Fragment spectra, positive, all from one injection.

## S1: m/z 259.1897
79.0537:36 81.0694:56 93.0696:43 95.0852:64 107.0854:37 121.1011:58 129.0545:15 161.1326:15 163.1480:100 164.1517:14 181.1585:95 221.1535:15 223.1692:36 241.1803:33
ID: C14H27O4+; most likely C14H26O4 as [M+H]+. No structure assigned. Confidence 0.91. Retention 7.3 min.
Peak assignments: m/z 223.1692 C14H23O2+ (2 H2O lost); m/z 181.1585 C12H21O+ (C2H6O3 lost); m/z 163.1480 C12H19+ (C2H8O4 lost); m/z 161.1326 C12H17+ (C2H10O4 lost); m/z 129.0545 C6H9O3+ (C8H18O lost); m/z 121.1011 C9H13+ (C5H14O4 lost); m/z 107.0854 C8H11+ (C6H16O4 lost); m/z 95.0852 C7H11+ (C7H16O4 lost); m/z 93.0696 C7H9+ (C7H18O4 lost); m/z 81.0694 C6H9+ (C8H18O4 lost); m/z 79.0537 C6H7+ (C8H20O4 lost)

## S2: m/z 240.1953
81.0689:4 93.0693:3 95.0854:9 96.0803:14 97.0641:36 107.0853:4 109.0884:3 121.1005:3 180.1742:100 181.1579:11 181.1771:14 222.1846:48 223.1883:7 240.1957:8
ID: The ion is C14H26NO2+. Confidence 1.00. Retention 7.0 min.
Peak assignments: m/z 240.1957 C14H26NO2+ precursor; m/z 222.1846 C14H24NO+ (H2O lost); m/z 181.1579 C12H21O+ (C2H5NO lost); m/z 180.1742 C12H22N+ (C2H4O2 lost); m/z 107.0853 C8H11+ (C6H15NO2 lost); m/z 97.0641 C6H9O+ (C8H17NO lost); m/z 96.0803 C6H10N+ (C8H16O2 lost); m/z 95.0854 C7H11+ (C7H15NO2 lost); m/z 81.0689 C6H9+ (C8H17NO2 lost)

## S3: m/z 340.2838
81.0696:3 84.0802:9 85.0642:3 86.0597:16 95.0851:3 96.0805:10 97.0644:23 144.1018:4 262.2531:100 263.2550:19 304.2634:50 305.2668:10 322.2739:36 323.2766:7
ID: C20H38NO3+; most likely C20H37NO3 as [M+H]+. No structure assigned. Confidence 0.90. Retention 8.2 min.
Peak assignments: m/z 322.2739 C20H36NO2+ (H2O lost); m/z 304.2634 C20H34NO+ (2 H2O lost); m/z 262.2531 C18H32N+ (C2H6O3 lost); m/z 144.1018 C7H14NO2+ (C13H24O lost); m/z 97.0644 C6H9O+; m/z 96.0805 C6H10N+; m/z 86.0597 C4H8NO+; m/z 84.0802 C5H10N+

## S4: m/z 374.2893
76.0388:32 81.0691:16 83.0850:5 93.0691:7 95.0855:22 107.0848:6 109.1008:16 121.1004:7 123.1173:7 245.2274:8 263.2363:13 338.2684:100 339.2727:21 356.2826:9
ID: C20H40NO5+; most likely C20H39NO5 as [M+H]+. No structure assigned. Confidence 0.98. Retention 8.2 min.
Peak assignments: m/z 338.2684 C20H36NO3+ (2 H2O lost); m/z 263.2363 C18H31O+ (C2H9NO4 lost); m/z 123.1173 C9H15+; m/z 121.1004 C9H13+; m/z 109.1008 C8H13+; m/z 107.0848 C8H11+; m/z 95.0855 C7H11+; m/z 93.0691 C7H9+; m/z 83.0850 C6H11+; m/z 81.0691 C6H9+; m/z 76.0388 C2H6NO2+

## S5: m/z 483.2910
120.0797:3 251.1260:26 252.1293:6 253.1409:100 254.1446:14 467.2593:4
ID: The ion is C24H44NaO8+. Confidence 0.97. Retention 5.5 min.
Peak assignments: m/z 253.1409 C12H22NaO4+; m/z 251.1260 C14H19O4+

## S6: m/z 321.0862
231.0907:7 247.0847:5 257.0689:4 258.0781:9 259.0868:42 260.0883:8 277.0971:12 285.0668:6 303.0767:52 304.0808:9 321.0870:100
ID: C18H13N2O4+; most likely C18H12N2O4 as [M+H]+. No structure assigned. Confidence 0.97. Retention 5.8 min.
Peak assignments: m/z 321.0870 C18H13N2O4+ precursor; m/z 303.0767 C18H11N2O3+ (H2O lost); m/z 277.0971 C17H13N2O2+ (CO2 lost); m/z 259.0868 C17H11N2O+ (CH2O3 lost); m/z 258.0781 C17H10N2O+•; m/z 257.0689 C17H9N2O+ (CH2O2 + H2O lost); m/z 247.0847 C16H11N2O+ (C2H2O3 lost); m/z 231.0907 C16H11N2+ (C2H2O4 lost)

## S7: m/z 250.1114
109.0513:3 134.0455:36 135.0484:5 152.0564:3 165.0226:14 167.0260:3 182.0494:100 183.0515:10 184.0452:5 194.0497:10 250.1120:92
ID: C11H16N5S+; most likely C11H15N5S as [M+H]+. No structure assigned. Likely class: Imidazopyrimidines. Confidence 0.98. Retention 7.2 min.
Structure candidates for C11H15N5S [M+H]+, most likely first: N-(3-methylbut-2-enyl)-2-methylsulfanyl-7H-purin-6-amine, CSc1nc(NCC=C(C)C)c2[nH]cnc2n1 0.34; other 0.66
Peak assignments: m/z 250.1120 C11H16N5S+ precursor; m/z 194.0497 C7H8N5S+ (C4H8 lost); m/z 182.0494 C6H8N5S+ (C5H8 lost); m/z 165.0226 C6H5N4S+ (C5H11N lost); m/z 134.0455 C5H4N5+ (C6H12S lost)

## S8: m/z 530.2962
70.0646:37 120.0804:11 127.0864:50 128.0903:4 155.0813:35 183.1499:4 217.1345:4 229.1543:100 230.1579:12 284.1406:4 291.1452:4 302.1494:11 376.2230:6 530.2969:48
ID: C27H40N5O6+; most likely C27H39N5O6 as [M+H]+. No structure assigned. Likely class: Polypeptides. Confidence 1.00. Retention 1.0 min.
Structure candidates for C27H39N5O6 [M+H]+, most likely first: CCC(C)C(NC(=O)C1CCCN1C(=O)C(Cc1ccccc1)NC(=O)C1CCCN1C(=O)CN)C(=O)O 0.49; CC(C)CC(NC(=O)C1CCCN1C(=O)C(Cc1ccccc1)NC(=O)C1CCCN1C(=O)CN)C(=O)O 0.21; other 0.30
Peak assignments: m/z 530.2969 C27H40N5O6+ precursor; m/z 302.1494 C16H20N3O3+; m/z 229.1543 C11H21N2O3+; m/z 155.0813 C7H11N2O2+; m/z 127.0864 C6H11N2O+; m/z 120.0804 C8H10N+; m/z 70.0646 C4H8N+

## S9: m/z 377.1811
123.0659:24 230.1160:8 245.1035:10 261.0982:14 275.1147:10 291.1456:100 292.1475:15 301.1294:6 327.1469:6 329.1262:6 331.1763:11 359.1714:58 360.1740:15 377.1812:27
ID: C18H25N4O5+; most likely C18H24N4O5 as [M+H]+. No structure assigned. Confidence 0.97. Retention 4.1 min.
Peak assignments: m/z 377.1812 C18H25N4O5+ precursor; m/z 359.1714 C18H23N4O4+ (H2O lost); m/z 331.1763 C17H23N4O3+ (CH2O2 lost); m/z 301.1294 C15H17N4O3+ (C3H8O2 lost); m/z 291.1456 C16H21NO4+•; m/z 261.0982 C12H13N4O3+ (C6H12O2 lost); m/z 245.1035 C14H15NO3+•; m/z 230.1160 C14H16NO2+ (C4H9N3O3 lost); m/z 123.0659 C5H7N4+

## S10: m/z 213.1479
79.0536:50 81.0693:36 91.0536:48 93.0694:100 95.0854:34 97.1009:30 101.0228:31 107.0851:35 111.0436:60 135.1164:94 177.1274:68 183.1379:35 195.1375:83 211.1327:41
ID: The ion is C12H21O3+. Confidence 1.00. Retention 5.8 min.
Peak assignments: m/z 195.1375 C12H19O2+ (H2O lost); m/z 183.1379 C11H19O2+ (CH2O lost); m/z 177.1274 C12H17O+ (2 H2O lost); m/z 135.1164 C10H15+ (C2H6O3 lost); m/z 111.0436 C6H7O2+ (C6H14O lost); m/z 107.0851 C8H11+ (C4H10O3 lost); m/z 101.0228 C4H5O3+ (C8H16 lost); m/z 97.1009 C7H13+ (C5H8O3 lost); m/z 95.0854 C7H11+ (C5H10O3 lost); m/z 93.0694 C7H9+ (C5H12O3 lost); m/z 91.0536 C7H7+ (C5H14O3 lost); m/z 81.0693 C6H9+ (C6H12O3 lost); m/z 79.0536 C6H7+ (C6H14O3 lost)

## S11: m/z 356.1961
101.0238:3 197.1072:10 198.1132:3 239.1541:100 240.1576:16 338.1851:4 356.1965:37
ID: Formula only (level 4): C20H25N3O3, [M+H]+. Retention 7.1 min.
Peak assignments: m/z 356.1965 C20H26N3O3+ precursor; m/z 239.1541 C16H19N2+ (C4H7NO3 lost); m/z 197.1072 C13H13N2+ (C7H13NO3 lost)

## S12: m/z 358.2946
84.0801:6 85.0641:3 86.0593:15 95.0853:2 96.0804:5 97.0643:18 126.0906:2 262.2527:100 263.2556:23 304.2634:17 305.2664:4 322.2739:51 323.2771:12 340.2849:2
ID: The ion is C20H40NO4+. Confidence 0.99. Retention 8.2 min.
Peak assignments: m/z 322.2739 C20H36NO2+ (2 H2O lost); m/z 304.2634 C20H34NO+ (3 H2O lost); m/z 262.2527 C18H32N+ (C2H8O4 lost); m/z 97.0643 C6H9O+; m/z 96.0804 C6H10N+; m/z 86.0593 C4H8NO+; m/z 84.0801 C5H10N+

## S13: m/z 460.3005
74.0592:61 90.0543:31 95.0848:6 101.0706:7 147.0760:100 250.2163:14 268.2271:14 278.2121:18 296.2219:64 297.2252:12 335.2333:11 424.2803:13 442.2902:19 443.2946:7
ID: C22H42N3O7+; most likely C22H41N3O7 as [M+H]+. No structure assigned. Confidence 0.94. Retention 7.1 min.
Structure candidates for C22H41N3O7 [M+H]+, most likely first: CCCCCCCCCCC(O)CC(=O)NC(C(=O)NCC(=O)NC(C)C(=O)O)C(C)O (in silico) 0.21; other 0.79
Peak assignments: m/z 442.2902 C22H40N3O6+ (H2O lost); m/z 424.2803 C22H38N3O5+ (2 H2O lost); m/z 296.2219 C17H30NO3+ (C5H12N2O4 lost); m/z 268.2271 C16H30NO2+ (C6H12N2O5 lost); m/z 250.2163 C16H28NO+; m/z 147.0760 C5H11N2O3+; m/z 101.0706 C4H9N2O+; m/z 95.0848 C7H11+; m/z 90.0543 C3H8NO2+; m/z 74.0592 C3H8NO+

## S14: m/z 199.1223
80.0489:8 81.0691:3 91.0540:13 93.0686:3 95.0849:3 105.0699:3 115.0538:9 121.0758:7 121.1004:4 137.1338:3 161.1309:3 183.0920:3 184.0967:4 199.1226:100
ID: C13H15N2+; most likely C13H14N2 as [M+H]+. No structure assigned. Confidence 0.90. Retention 7.4 min.
Peak assignments: m/z 199.1226 C13H15N2+ precursor; m/z 121.1004 C9H13+ (C4H2N2 lost); m/z 121.0758 C7H9N2+ (C6H6 lost); m/z 115.0538 C9H7+ (C4H8N2 lost); m/z 105.0699 C8H9+ (C5H6N2 lost); m/z 95.0849 C7H11+ (C6H4N2 lost); m/z 93.0686 C7H9+ (C6H6N2 lost); m/z 91.0540 C7H7+ (C6H8N2 lost); m/z 81.0691 C6H9+ (C7H6N2 lost); m/z 80.0489 C5H6N+ (C8H9N lost)

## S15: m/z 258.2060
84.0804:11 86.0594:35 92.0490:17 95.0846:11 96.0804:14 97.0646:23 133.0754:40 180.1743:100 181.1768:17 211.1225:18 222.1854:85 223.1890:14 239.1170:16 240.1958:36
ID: Lipid Cer 14:1;O2 (C14H27NO3, [M+H]+); chains and positions are not fixed. Confidence 0.92. Retention 7.0 min.
Peak assignments: m/z 240.1958 C14H26NO2+ (H2O lost); m/z 222.1854 C14H24NO+ (2 H2O lost); m/z 180.1743 C12H22N+ (C2H6O3 lost); m/z 97.0646 C6H9O+ (C8H19NO2 lost); m/z 96.0804 C6H10N+ (C8H18O3 lost); m/z 95.0846 C7H11+ (C7H17NO3 lost); m/z 92.0490 C6H6N+ (C8H22O3 lost); m/z 86.0594 C4H8NO+ (C10H20O2 lost); m/z 84.0804 C5H10N+ (C9H18O3 lost)

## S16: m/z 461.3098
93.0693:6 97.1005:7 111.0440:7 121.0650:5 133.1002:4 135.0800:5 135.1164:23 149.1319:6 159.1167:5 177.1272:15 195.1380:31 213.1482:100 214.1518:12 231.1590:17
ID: The ion is C24H45O8+. Confidence 1.00. Retention 5.9 min.
Peak assignments: m/z 231.1590 C12H23O4+; m/z 213.1482 C12H21O3+; m/z 195.1380 C12H19O2+; m/z 177.1272 C12H17O+; m/z 159.1167 C12H15+; m/z 149.1319 C11H17+; m/z 135.1164 C10H15+; m/z 135.0800 C9H11O+; m/z 133.1002 C10H13+; m/z 121.0650 C8H9O+; m/z 111.0440 C6H7O2+; m/z 97.1005 C7H13+; m/z 93.0693 C7H9+

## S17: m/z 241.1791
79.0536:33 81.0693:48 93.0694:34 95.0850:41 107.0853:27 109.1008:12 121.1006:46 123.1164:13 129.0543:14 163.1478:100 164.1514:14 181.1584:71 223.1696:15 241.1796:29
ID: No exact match. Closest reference: FA 12:1;O ([M+H]+ 215.1642), shifted by +26.0157 (+C2H2). Ion C14H25O3+, neutral C14H24O3. The formula is firmer than the structure. Retention 7.4 min.
Peak assignments: m/z 241.1796 C14H25O3+ precursor; m/z 181.1584 C12H21O+ (C2H4O2 lost); m/z 163.1478 C12H19+ (C2H6O3 lost); m/z 123.1164 C9H15+ (C5H10O3 lost); m/z 121.1006 C9H13+ (C5H12O3 lost); m/z 109.1008 C8H13+ (C6H12O3 lost); m/z 107.0853 C8H11+ (C6H14O3 lost); m/z 95.0850 C7H11+ (C7H14O3 lost); m/z 93.0694 C7H9+ (C7H16O3 lost); m/z 81.0693 C6H9+ (C8H16O3 lost); m/z 79.0536 C6H7+ (C8H18O3 lost)

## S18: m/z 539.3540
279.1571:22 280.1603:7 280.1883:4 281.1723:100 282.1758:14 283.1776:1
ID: The ion is C28H52NaO8+. Confidence 1.00. Retention 7.2 min.
Peak assignments: m/z 281.1723 C14H26NaO4+; m/z 279.1571 C16H23O4+

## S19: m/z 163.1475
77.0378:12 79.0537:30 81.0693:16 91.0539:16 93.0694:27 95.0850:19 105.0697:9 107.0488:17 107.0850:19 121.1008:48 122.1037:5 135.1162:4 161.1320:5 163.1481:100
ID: The ion is C12H19+. Confidence 1.00. May be an in-source fragment of S17. Retention 7.3 min.
Peak assignments: m/z 163.1481 C12H19+ precursor; m/z 135.1162 C10H15+ (C2H4 lost); m/z 121.1008 C9H13+ (C3H6 lost); m/z 107.0850 C8H11+ (C4H8 lost); m/z 105.0697 C8H9+ (C4H10 lost); m/z 95.0850 C7H11+ (C5H8 lost); m/z 93.0694 C7H9+ (C5H10 lost); m/z 91.0539 C7H7+ (C5H12 lost); m/z 81.0693 C6H9+ (C6H10 lost); m/z 79.0537 C6H7+ (C6H12 lost); m/z 77.0378 C6H5+ (C6H14 lost)

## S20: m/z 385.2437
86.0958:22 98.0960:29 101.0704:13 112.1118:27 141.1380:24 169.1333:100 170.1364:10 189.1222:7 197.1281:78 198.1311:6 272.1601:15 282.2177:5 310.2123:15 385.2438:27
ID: C18H33N4O5+; most likely C18H32N4O5 as [M+H]+. No structure assigned. Likely class: Carboxylic acids and derivatives. Confidence 0.97. Retention 4.2 min.
Peak assignments: m/z 385.2438 C18H33N4O5+ precursor; m/z 310.2123 C16H28N3O3+ (C2H5NO2 lost); m/z 272.1601 C12H22N3O4+ (C6H11NO lost); m/z 197.1281 C10H17N2O2+ (C8H16N2O3 lost); m/z 189.1222 C8H17N2O3+ (C10H16N2O2 lost); m/z 169.1333 C9H17N2O+; m/z 141.1380 C8H17N2+; m/z 112.1118 C7H14N+; m/z 101.0704 C4H9N2O+; m/z 98.0960 C6H12N+; m/z 86.0958 C5H12N+

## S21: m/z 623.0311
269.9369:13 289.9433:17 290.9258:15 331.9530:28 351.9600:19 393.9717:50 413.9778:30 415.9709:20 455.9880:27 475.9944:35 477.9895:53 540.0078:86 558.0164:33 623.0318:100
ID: Unassigned. Retention 8.0 min.

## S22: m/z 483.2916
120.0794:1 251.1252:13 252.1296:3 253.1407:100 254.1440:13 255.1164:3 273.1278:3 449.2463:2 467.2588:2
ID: The ion is C24H44NaO8+. Confidence 0.97. Retention 5.9 min.
Peak assignments: m/z 253.1407 C12H22NaO4+; m/z 251.1252 C12H20NaO4+

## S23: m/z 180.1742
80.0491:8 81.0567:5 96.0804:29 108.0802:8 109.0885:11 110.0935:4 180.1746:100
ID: The ion is C12H22N+. Confidence 1.00. Retention 7.0 min.
Peak assignments: m/z 180.1746 C12H22N+ precursor; m/z 108.0802 C7H10N+ (C5H12 lost); m/z 96.0804 C6H10N+ (C6H12 lost); m/z 80.0491 C5H6N+ (C7H16 lost)

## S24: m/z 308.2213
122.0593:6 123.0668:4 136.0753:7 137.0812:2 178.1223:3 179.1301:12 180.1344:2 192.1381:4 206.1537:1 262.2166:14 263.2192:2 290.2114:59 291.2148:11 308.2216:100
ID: C18H30NO3+; most likely C18H29NO3 as [M+H]+. No structure assigned. Likely class: Pyridines and derivatives. Confidence 1.00. Retention 7.0 min.
Peak assignments: m/z 308.2216 C18H30NO3+ precursor; m/z 290.2114 C18H28NO2+ (H2O lost); m/z 262.2166 C17H28NO+ (CH2O2 lost); m/z 192.1381 C12H18NO+ (C6H12O2 lost); m/z 179.1301 C11H17NO+•; m/z 178.1223 C11H16NO+ (C7H14O2 lost); m/z 136.0753 C8H10NO+ (C10H20O2 lost); m/z 122.0593 C7H8NO+ (C11H22O2 lost)

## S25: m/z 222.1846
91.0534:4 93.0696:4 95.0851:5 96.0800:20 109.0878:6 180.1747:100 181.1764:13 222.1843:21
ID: The ion is C14H24NO+. Confidence 0.99. Retention 7.0 min.
Peak assignments: m/z 222.1843 C14H24NO+ precursor; m/z 180.1747 C12H22N+ (C2H2O lost); m/z 96.0800 C6H10N+ (C8H14O lost); m/z 95.0851 C7H11+ (C7H13NO lost); m/z 91.0534 C7H7+ (C7H17NO lost)

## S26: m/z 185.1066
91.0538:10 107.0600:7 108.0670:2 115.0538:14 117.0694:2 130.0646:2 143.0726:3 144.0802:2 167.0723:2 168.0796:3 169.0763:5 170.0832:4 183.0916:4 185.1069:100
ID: C12H13N2+; most likely C12H12N2 as [M+H]+. No structure assigned. Confidence 0.97. Retention 6.9 min.
Structure candidates for C12H12N2 [M+H]+, most likely first: 2-benzyl-5-methylpyrazine, Cc1cnc(Cc2ccccc2)cn1 0.20; 2-benzyl-3-methylpyrazine, Cc1nccnc1Cc1ccccc1 0.16; 2-benzyl-6-methylpyrazine, Cc1cncc(Cc2ccccc2)n1 0.03; other 0.61
Peak assignments: m/z 185.1069 C12H13N2+ precursor; m/z 170.0832 C11H10N2+•; m/z 169.0763 C11H9N2+ (CH4 lost); m/z 168.0796 C12H10N+ (NH3 lost); m/z 167.0723 C12H9N+•; m/z 144.0802 C10H10N+ (C2H3N lost); m/z 143.0726 C10H9N+•; m/z 130.0646 C9H8N+ (C3H5N lost); m/z 117.0694 C9H9+ (C3H4N2 lost); m/z 115.0538 C9H7+ (C3H6N2 lost); m/z 108.0670 C6H8N2+•; m/z 107.0600 C6H7N2+ (C6H6 lost); m/z 91.0538 C7H7+ (C5H6N2 lost)

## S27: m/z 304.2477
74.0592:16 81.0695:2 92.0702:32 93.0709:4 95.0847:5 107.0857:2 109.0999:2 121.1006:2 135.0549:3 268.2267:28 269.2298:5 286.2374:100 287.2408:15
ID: C16H34NO4+; most likely C16H33NO4 as [M+H]+. No structure assigned. Confidence 0.97. Retention 6.7 min.
Peak assignments: m/z 286.2374 C16H32NO3+ (H2O lost); m/z 268.2267 C16H30NO2+ (2 H2O lost); m/z 95.0847 C7H11+; m/z 92.0702 C3H10NO2+; m/z 74.0592 C3H8NO+

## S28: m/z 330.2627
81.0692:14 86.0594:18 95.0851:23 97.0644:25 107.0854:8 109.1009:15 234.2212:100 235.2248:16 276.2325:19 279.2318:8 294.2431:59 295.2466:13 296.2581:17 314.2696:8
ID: The ion is C18H36NO4+. Confidence 1.00. Retention 6.8 min.
Peak assignments: m/z 234.2212 C16H28N+ (C2H8O4 lost); m/z 109.1009 C8H13+; m/z 107.0854 C8H11+; m/z 97.0644 C6H9O+; m/z 95.0851 C7H11+; m/z 86.0594 C4H8NO+; m/z 81.0692 C6H9+

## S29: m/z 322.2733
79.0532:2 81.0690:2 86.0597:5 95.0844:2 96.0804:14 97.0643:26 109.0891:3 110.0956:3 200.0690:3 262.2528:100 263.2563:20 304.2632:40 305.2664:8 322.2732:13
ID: The ion is C20H36NO2+. Confidence 1.00. Retention 8.2 min.
Peak assignments: m/z 322.2732 C20H36NO2+ precursor; m/z 304.2632 C20H34NO+ (H2O lost); m/z 262.2528 C18H32N+ (C2H4O2 lost); m/z 97.0643 C6H9O+; m/z 96.0804 C6H10N+; m/z 86.0597 C4H8NO+

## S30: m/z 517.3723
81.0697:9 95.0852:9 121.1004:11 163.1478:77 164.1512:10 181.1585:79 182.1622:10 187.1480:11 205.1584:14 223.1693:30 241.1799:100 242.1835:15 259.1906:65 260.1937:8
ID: The ion is C28H53O8+. Confidence 0.97. Retention 7.2 min.
Peak assignments: m/z 241.1799 C14H25O3+; m/z 223.1693 C14H23O2+; m/z 205.1584 C14H21O+; m/z 187.1480 C14H19+; m/z 181.1585 C12H21O+; m/z 163.1478 C12H19+; m/z 121.1004 C9H13+; m/z 95.0852 C7H11+; m/z 81.0697 C6H9+

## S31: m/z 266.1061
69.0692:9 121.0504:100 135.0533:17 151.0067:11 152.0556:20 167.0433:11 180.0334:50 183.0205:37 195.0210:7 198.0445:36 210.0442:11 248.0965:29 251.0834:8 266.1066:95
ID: C11H16N5OS+; most likely C11H15N5OS as [M+H]+. No structure assigned. Likely class: Imidazopyrimidines. Confidence 0.97. Retention 5.6 min.
Structure candidates for C11H15N5OS [M+H]+, most likely first: CC(C)=CCNc1nc(S(C)=O)nc2nc[nH]c12 (in silico) 0.21; other 0.79
Peak assignments: m/z 266.1066 C11H16N5OS+ precursor; m/z 248.0965 C11H14N5S+ (H2O lost); m/z 210.0442 C7H8N5OS+ (C4H8 lost); m/z 198.0445 C6H8N5OS+ (C5H8 lost); m/z 183.0205 C5H5N5OS+•; m/z 180.0334 C6H6N5S+ (C5H10O lost); m/z 152.0556 C5H6N5O+ (C6H10S lost); m/z 151.0067 C5H3N4S+ (C6H13NO lost); m/z 135.0533 C5H5N5+•; m/z 121.0504 C5H5N4+ (C6H11NOS lost); m/z 69.0692 C5H9+ (C6H7N5OS lost)

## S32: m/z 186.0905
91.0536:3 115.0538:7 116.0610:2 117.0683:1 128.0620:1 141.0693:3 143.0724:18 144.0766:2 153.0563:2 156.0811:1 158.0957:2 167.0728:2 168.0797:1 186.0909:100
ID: C12H12NO+; most likely C12H11NO as [M+H]+. No structure assigned. Confidence 0.98. Retention 3.8 min.
Peak assignments: m/z 186.0909 C12H12NO+ precursor; m/z 168.0797 C12H10N+ (H2O lost); m/z 167.0728 C12H9N+•; m/z 158.0957 C11H12N+ (CO lost); m/z 156.0811 C11H10N+ (CH2O lost); m/z 153.0563 C11H7N+•; m/z 143.0724 C10H9N+•; m/z 141.0693 C11H9+ (CH3NO lost); m/z 115.0538 C9H7+ (C3H5NO lost); m/z 91.0536 C7H7+ (C5H5NO lost)

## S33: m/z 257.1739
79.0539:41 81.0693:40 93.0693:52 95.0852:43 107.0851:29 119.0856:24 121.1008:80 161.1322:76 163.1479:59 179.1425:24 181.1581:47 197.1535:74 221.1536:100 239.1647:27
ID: C14H25O4+; most likely C14H24O4 as [M+H]+. No structure assigned. Confidence 0.77. Retention 7.4 min.
Peak assignments: m/z 221.1536 C14H21O2+ (2 H2O lost); m/z 197.1535 C12H21O2+ (C2H4O2 lost); m/z 181.1581 C12H21O+ (C2H4O3 lost); m/z 179.1425 C12H19O+ (C2H6O3 lost); m/z 163.1479 C12H19+ (C2H6O4 lost); m/z 161.1322 C12H17+ (C2H8O4 lost); m/z 121.1008 C9H13+ (C5H12O4 lost); m/z 119.0856 C9H11+ (C5H14O4 lost); m/z 107.0851 C8H11+ (C6H14O4 lost); m/z 95.0852 C7H11+ (C7H14O4 lost); m/z 93.0693 C7H9+ (C7H16O4 lost); m/z 81.0693 C6H9+ (C8H16O4 lost); m/z 79.0539 C6H7+ (C8H18O4 lost)

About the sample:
Mass spectrometer: impact II
Run details: run type: blank; method: positive mode, impact II
Project: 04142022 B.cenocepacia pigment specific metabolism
